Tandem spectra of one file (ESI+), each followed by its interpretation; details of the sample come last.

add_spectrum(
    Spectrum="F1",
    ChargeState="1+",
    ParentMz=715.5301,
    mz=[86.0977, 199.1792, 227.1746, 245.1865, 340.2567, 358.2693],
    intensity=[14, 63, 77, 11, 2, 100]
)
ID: The ion is C36H71N6O8+. Estimated probability 0.97. Elutes at 751 s.

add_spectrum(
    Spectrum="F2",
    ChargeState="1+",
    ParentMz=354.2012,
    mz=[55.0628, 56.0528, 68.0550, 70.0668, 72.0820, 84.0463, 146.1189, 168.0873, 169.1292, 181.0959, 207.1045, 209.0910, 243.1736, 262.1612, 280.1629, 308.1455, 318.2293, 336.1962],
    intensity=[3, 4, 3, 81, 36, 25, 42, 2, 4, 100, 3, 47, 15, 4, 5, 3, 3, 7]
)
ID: The ion is C17H28N3O5+. Another ion of the same compound would help confirm this. Estimated probability 0.94. Elutes at 753 s.

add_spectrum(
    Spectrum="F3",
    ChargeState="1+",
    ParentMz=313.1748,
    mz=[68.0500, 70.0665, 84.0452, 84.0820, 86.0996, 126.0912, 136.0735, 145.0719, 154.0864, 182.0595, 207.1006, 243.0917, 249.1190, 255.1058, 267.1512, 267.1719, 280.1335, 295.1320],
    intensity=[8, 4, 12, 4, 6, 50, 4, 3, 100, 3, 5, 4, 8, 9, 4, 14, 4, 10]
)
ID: C15H25N2O5+; most likely C15H24N2O5 as [M+H]+. No structure assigned. Class: Carboxylic acids and derivatives. Estimated probability 0.93. Elutes at 754 s.

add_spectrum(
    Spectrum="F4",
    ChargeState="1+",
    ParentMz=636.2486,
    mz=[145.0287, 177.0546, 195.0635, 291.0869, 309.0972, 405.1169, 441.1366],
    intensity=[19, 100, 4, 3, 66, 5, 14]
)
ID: C27H42NO16+; most likely C27H38O16 as [M+NH4]+. No structure assigned. Class: Cinnamic acids and derivatives. Estimated probability 0.98. Elutes at 756 s.

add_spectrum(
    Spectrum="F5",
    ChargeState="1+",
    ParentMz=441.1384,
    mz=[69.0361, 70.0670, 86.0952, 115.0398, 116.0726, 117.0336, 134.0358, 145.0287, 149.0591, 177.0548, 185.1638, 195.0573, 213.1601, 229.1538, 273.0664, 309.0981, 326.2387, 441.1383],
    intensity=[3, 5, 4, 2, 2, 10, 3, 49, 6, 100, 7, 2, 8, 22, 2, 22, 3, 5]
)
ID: The ion is C20H25O11+. Class: Cinnamic acids and derivatives. Estimated probability 0.99. Elutes at 758 s.

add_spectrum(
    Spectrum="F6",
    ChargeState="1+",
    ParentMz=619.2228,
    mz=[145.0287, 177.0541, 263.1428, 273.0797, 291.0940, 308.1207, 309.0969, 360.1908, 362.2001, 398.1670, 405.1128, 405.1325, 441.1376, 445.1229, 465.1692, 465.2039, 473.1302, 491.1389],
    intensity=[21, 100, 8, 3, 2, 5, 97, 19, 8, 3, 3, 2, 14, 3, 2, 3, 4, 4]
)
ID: The ion is C27H39O16+. Another ion of the same compound would help confirm this. Estimated probability 0.97. Elutes at 758 s.

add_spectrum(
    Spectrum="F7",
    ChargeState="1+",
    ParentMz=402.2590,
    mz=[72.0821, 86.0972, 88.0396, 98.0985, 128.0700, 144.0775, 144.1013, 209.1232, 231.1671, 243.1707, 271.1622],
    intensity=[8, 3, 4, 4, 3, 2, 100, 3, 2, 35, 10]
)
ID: C19H36N3O6+; most likely C19H35N3O6 as [M+H]+. No structure assigned. Class: Carboxylic acids and derivatives. Estimated probability 0.98. Elutes at 761 s.

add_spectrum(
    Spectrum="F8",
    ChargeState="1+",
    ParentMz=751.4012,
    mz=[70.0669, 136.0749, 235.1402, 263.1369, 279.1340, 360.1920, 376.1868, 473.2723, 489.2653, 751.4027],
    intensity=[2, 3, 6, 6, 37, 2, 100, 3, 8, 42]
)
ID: C39H55N6O9+; most likely C39H54N6O9 as [M+H]+. No structure assigned. Class: Polypeptides. Estimated probability 0.96. Elutes at 761 s.
Candidates for C39H54N6O9 [M+H]+, with the chance of each: CCC(C)C(NC(=O)C(NC(=O)C(N)Cc1ccc(O)cc1)C(C)C)C(=O)N1CCCC1C(=O)N1CCCC1C(=O)NC(Cc1ccc(O)cc1)C(=O)O (in silico) 0.07; CC(C)CC(NC(=O)C(NC(=O)C(N)Cc1ccc(O)cc1)C(C)C)C(=O)N1CCCC1C(=O)N1CCCC1C(=O)NC(Cc1ccc(O)cc1)C(=O)O (in silico) 0.06; none of these 0.87

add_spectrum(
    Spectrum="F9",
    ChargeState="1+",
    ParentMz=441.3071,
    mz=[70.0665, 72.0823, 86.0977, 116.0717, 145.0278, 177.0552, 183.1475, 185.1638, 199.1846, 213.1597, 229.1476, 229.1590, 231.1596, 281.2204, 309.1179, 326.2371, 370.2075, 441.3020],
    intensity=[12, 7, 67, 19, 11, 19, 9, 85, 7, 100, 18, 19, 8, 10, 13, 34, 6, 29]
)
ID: C22H41N4O5+; most likely C22H40N4O5 as [M+H]+. No structure assigned. Estimated probability 0.95. Elutes at 763 s.

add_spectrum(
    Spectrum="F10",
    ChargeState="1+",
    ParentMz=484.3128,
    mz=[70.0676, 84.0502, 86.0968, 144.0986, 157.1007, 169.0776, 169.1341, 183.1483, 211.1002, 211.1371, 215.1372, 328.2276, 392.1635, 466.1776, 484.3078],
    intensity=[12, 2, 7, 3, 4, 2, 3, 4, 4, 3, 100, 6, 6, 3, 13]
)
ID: C23H42N5O6+; most likely C23H41N5O6 as [M+H]+. No structure assigned. Class: Polypeptides. Estimated probability 0.95. Elutes at 763 s.

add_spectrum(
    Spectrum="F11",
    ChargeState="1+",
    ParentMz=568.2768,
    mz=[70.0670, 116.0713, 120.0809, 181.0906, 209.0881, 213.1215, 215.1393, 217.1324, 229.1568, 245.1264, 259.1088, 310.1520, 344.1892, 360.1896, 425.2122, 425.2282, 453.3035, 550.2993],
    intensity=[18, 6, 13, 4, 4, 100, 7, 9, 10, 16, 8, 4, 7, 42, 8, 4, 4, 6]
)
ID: C29H38N5O7+; most likely C29H37N5O7 as [M+H]+. No structure assigned. Estimated probability 0.93. Elutes at 763 s.
Candidates for C29H37N5O7 [M+H]+, with the chance of each: O=C1CCC(C(=O)N2CCCC2C(=O)NC(Cc2ccccc2)C(=O)N2CCCC2C(=O)N2CCCC2C(=O)O)N1 (in silico) 0.17; none of these 0.83

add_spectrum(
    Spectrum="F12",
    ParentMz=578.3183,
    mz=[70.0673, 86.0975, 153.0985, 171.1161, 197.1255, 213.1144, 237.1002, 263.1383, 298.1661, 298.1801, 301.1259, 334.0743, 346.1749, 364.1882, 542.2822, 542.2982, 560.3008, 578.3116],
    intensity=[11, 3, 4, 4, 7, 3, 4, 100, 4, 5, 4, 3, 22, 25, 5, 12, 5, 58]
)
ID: Unassigned. Elutes at 763 s.

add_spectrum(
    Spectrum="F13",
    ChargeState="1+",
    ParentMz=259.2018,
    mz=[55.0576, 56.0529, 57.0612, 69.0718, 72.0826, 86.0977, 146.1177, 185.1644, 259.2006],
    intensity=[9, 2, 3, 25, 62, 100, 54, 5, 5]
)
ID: C13H27N2O3+; most likely C13H26N2O3 as [M+H]+. No structure assigned. Class: Carboxylic acids and derivatives. Estimated probability 0.99. Elutes at 764 s.
Candidates for C13H26N2O3 [M+H]+, with the chance of each: CCOC(=O)C(NC(=O)C(N)C(C)CC)C(C)C (in silico) 0.17; none of these 0.83

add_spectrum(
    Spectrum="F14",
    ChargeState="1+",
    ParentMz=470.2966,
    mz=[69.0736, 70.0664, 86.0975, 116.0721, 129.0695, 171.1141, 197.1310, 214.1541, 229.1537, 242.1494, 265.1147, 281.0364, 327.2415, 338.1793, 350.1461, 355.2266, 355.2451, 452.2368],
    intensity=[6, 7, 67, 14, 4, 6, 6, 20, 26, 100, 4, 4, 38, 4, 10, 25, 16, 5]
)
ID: C22H40N5O6+; most likely C22H39N5O6 as [M+H]+. No structure assigned. Estimated probability 0.96. Elutes at 764 s.

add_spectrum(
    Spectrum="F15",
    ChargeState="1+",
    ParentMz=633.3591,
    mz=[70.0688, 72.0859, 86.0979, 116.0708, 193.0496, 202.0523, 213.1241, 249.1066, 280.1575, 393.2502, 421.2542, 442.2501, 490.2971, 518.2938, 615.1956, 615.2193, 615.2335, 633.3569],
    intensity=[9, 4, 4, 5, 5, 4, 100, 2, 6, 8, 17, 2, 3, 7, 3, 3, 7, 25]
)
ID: C31H49N6O8+; most likely C31H48N6O8 as [M+H]+. No structure assigned. Class: Polypeptides. Estimated probability 0.95. Elutes at 764 s.
Candidates for C31H48N6O8 [M+H]+, with the chance of each: CCC(C)C(NC(=O)C(NC(=O)C1CCCN1C(=O)C1CCC(=O)N1)C(C)C)C(=O)N1CCCC1C(=O)N1CCCC1C(=O)O (in silico) 0.15; CC(C)CC(NC(=O)C(NC(=O)C1CCCN1C(=O)C1CCC(=O)N1)C(C)C)C(=O)N1CCCC1C(=O)N1CCCC1C(=O)O (in silico) 0.04; none of these 0.81

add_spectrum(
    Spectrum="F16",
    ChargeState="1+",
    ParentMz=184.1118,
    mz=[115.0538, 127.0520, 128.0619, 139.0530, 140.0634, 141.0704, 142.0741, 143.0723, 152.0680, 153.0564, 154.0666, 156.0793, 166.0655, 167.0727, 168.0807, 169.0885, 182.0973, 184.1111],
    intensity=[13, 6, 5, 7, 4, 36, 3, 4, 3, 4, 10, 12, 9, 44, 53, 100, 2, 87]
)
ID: C13H14N+; most likely C13H13N as [M+H]+. No structure assigned. Class: Pyridines and derivatives. Estimated probability 0.97. Elutes at 765 s.

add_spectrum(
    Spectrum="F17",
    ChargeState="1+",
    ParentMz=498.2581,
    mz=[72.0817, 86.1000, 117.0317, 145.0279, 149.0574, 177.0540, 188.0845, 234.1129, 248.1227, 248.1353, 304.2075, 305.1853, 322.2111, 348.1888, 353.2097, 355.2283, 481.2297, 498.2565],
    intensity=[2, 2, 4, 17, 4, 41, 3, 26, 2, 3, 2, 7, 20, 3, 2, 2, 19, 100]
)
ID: Di-feruloyl-spermidine, COc1cc(C=CC(=O)NCCCCNCCCNC(=O)C=Cc2ccc(O)c(OC)c2)ccc1O or a close isomer (C27H35N3O6, [M+H]+). Class: Phenols. Estimated probability 0.94. Elutes at 765 s.
Candidates for C27H35N3O6 [M+H]+, with the chance of each: Di-feruloyl-spermidine, COc1cc(C=CC(=O)NCCCCNCCCNC(=O)C=Cc2ccc(O)c(OC)c2)ccc1O 0.40; COc1cc(C=CC(=O)NCCCN(CCCCN)C(=O)C=Cc2ccc(O)c(OC)c2)ccc1O 0.14; COc1cc(C=CC(=O)NCCCCN(CCCN)C(=O)C=Cc2ccc(O)c(OC)c2)ccc1O 0.10; none of these 0.36

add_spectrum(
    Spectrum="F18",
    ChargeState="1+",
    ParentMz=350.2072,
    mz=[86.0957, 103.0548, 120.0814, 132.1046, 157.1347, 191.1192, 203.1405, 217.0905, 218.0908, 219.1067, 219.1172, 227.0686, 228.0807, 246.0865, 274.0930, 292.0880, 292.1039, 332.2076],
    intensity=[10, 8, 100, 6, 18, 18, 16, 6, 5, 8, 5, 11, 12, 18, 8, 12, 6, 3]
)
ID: C18H28N3O4+; most likely C18H27N3O4 as [M+H]+. No structure assigned. Estimated probability 0.93. Elutes at 767 s.
Candidates for C18H27N3O4 [M+H]+, with the chance of each: Phe-Ala-Ile, CCC(C)C(NC(=O)C(C)NC(=O)C(N)Cc1ccccc1)C(=O)O 0.32; Ala-Phe-Ile, CCC(C)C(NC(=O)C(Cc1ccccc1)NC(=O)C(C)N)C(=O)O 0.07; Ala-Phe-Leu, CC(C)CC(NC(=O)C(Cc1ccccc1)NC(=O)C(C)N)C(=O)O 0.06; Phe-Ile-Ala, CCC(C)C(NC(=O)C(N)Cc1ccccc1)C(=O)NC(C)C(=O)O 0.06; none of these 0.49

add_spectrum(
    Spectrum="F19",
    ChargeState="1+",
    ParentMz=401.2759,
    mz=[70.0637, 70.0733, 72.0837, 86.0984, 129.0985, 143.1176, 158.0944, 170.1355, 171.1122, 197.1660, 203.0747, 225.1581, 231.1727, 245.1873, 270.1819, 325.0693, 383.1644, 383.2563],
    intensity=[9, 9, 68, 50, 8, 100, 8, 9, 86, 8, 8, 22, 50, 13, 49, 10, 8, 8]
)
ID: C19H37N4O5+; most likely C19H36N4O5 as [M+H]+. No structure assigned. Estimated probability 0.94. Elutes at 767 s.
Candidates for C19H36N4O5 [M+H]+, with the chance of each: CC(C)CC(NC(=O)C(NC(=O)C(C)NC(=O)C(N)C(C)C)C(C)C)C(=O)O (in silico) 0.14; CCC(C)C(NC(=O)C(NC(=O)C(C)NC(=O)C(N)C(C)C)C(C)C)C(=O)O 0.11; none of these 0.75

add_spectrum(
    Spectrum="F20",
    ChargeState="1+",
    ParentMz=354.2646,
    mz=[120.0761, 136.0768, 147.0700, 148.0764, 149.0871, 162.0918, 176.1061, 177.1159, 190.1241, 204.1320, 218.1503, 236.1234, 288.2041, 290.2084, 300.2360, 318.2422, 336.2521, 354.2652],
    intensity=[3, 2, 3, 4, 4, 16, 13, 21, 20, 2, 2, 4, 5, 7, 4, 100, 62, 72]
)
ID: C20H36NO4+; most likely C20H35NO4 as [M+H]+. No structure assigned. Estimated probability 0.96. Elutes at 770 s.

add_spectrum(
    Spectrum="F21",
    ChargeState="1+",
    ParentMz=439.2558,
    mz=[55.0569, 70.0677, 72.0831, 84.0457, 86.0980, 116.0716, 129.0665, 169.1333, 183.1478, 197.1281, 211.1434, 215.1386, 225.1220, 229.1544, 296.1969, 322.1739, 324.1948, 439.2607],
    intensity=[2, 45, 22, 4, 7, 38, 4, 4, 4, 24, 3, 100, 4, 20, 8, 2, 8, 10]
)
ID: C21H35N4O6+; most likely C21H34N4O6 as [M+H]+. No structure assigned. Class: Polypeptides. Estimated probability 0.92. Elutes at 771 s.
Candidates for C21H34N4O6 [M+H]+, with the chance of each: CCC(C)C(NC(=O)C1CCC(=O)N1)C(=O)N1CCCC1C(=O)NC(C(=O)O)C(C)C (in silico) 0.07; CC(C)CC(NC(=O)C1CCC(=O)N1)C(=O)N1CCCC1C(=O)NC(C(=O)O)C(C)C (in silico) 0.05; none of these 0.88

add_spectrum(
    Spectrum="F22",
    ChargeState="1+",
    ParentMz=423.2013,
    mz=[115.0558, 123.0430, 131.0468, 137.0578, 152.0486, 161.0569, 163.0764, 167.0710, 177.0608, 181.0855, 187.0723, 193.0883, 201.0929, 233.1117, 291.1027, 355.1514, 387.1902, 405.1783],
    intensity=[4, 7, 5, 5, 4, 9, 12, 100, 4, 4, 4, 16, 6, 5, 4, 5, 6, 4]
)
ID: The ion is C22H31O8+. Another ion of the same compound would help confirm this. Estimated probability 0.95. Elutes at 774 s.

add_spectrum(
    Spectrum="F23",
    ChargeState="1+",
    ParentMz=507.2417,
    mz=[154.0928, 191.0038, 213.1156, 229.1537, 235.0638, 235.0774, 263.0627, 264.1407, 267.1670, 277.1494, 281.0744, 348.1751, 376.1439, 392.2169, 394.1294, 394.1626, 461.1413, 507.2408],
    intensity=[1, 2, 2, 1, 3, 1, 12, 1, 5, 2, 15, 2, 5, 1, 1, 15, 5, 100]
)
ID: The ion is C22H36N4NaO8+. Class: Polypeptides. Another ion of the same compound would help confirm this. Estimated probability 0.94. Elutes at 774 s.

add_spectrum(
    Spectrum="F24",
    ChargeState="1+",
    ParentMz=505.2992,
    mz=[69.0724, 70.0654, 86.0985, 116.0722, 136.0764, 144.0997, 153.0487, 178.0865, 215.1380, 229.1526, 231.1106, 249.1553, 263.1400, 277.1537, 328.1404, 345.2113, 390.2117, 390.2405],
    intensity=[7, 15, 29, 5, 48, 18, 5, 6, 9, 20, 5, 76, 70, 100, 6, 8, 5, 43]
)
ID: C26H41N4O6+; most likely C26H40N4O6 as [M+H]+. No structure assigned. Estimated probability 0.90. Elutes at 776 s.

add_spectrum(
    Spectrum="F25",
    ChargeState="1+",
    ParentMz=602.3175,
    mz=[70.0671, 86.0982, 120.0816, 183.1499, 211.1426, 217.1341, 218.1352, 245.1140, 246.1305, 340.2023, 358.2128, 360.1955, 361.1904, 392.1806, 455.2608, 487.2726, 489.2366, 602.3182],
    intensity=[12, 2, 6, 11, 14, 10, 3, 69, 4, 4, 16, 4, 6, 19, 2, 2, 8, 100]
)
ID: C30H44N5O8+; most likely C30H43N5O8 as [M+H]+. No structure assigned. Estimated probability 0.99. Elutes at 776 s.

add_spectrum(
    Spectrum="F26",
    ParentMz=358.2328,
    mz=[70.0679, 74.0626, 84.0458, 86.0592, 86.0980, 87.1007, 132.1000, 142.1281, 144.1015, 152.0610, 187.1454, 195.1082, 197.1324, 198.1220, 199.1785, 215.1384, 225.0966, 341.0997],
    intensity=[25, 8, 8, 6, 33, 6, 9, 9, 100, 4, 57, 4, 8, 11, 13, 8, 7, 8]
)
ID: Unassigned. Elutes at 778 s.

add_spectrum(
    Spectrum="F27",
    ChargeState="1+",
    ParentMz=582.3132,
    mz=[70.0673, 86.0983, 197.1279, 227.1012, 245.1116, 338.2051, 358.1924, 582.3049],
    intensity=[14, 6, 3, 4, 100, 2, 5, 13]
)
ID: C27H44N5O9+; most likely C27H43N5O9 as [M+H]+. No structure assigned. Class: Polypeptides. Estimated probability 0.91. Elutes at 778 s.

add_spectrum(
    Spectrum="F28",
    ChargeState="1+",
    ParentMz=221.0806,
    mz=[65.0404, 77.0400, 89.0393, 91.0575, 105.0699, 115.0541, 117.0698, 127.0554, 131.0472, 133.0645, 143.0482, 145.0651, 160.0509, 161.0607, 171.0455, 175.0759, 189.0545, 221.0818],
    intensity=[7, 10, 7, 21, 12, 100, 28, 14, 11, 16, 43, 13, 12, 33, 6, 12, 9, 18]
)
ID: The ion is C12H13O4+. Estimated probability 1.00. Elutes at 779 s.

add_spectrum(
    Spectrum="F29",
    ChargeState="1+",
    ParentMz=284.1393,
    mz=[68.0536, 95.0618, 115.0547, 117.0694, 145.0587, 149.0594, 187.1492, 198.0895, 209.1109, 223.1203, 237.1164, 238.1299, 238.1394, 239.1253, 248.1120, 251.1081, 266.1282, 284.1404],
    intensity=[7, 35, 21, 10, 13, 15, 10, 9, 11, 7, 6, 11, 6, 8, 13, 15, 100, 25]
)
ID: C16H18N3O2+; most likely C16H17N3O2 as [M+H]+. No structure assigned. Estimated probability 0.93. Elutes at 780 s.

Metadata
Source given for the study: vinegar
Acquired on: Agilent 5977B,  TripleTOF5600
Sample: material: commercial vinegar
Data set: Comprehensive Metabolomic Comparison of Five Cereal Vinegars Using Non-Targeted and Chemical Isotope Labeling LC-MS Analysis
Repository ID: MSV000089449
